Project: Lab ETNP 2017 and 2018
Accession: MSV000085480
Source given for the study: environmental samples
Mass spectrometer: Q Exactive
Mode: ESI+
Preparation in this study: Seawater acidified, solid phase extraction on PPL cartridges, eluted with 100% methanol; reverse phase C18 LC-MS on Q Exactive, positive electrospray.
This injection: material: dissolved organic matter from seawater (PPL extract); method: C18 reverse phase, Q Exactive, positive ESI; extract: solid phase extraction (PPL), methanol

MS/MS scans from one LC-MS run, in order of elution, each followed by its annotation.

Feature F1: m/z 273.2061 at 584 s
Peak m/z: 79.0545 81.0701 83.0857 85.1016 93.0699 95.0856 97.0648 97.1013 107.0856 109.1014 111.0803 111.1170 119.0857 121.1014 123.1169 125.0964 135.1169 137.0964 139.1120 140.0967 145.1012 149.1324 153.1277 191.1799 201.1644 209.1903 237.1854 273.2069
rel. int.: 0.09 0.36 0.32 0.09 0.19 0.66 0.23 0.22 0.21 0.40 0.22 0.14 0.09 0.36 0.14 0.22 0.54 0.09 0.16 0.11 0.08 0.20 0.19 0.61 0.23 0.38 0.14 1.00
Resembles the [M+H]+ spectrum of Brassylic acid (O=C(O)CCCCCCCCCCCC(=O)O, m/z 245.1747); the precursor differs by +C2H4. Ion C15H29O4+, neutral C15H28O4. Suggests C2H4 more (chain two carbons longer, or two methyls). Treat the relationship as a lead only.

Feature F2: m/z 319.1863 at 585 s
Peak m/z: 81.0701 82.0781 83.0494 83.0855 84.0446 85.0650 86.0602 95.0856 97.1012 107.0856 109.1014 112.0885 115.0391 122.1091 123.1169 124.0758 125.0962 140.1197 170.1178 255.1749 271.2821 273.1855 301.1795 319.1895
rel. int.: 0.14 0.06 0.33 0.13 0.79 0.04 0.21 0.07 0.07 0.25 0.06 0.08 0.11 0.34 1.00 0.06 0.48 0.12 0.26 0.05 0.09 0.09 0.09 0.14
Likely formula C14H23NO6 ([M+NH4]+, ion C14H27N2O6+). Likely class: Fatty Acyls. Another ion of the same compound would help confirm this.

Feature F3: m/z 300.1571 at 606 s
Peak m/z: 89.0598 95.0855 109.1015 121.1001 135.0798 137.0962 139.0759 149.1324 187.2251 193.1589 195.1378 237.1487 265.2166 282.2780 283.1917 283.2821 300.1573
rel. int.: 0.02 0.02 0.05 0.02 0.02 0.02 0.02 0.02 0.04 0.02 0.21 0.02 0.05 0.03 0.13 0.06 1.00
Ion formula C16H23NNaO3+; adduct and structure open. Another ion of the same compound would help confirm this.

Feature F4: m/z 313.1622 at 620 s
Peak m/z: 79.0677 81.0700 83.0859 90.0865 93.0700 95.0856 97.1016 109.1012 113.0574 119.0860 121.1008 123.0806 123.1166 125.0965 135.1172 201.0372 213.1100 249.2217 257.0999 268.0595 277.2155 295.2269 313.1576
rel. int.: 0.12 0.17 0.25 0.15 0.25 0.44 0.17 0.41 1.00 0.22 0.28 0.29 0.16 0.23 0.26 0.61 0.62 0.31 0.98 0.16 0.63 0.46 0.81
Likely formula C14H26O6 ([M+Na]+, ion C14H26NaO6+).

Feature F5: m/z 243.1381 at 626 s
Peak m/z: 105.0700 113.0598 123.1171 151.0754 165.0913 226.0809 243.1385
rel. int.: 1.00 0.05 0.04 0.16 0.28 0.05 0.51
Ion formula C16H19O2+; adduct and structure open. Likely class: Stilbenes. May be an in-source fragment.

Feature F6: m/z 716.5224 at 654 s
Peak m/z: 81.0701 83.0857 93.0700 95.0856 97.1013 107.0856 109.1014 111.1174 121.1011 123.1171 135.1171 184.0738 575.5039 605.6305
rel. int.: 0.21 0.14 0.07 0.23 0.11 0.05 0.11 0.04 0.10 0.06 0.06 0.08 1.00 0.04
Ion formula C39H75NO8P+; adduct and structure open. Likely class: Glycerophospholipids.
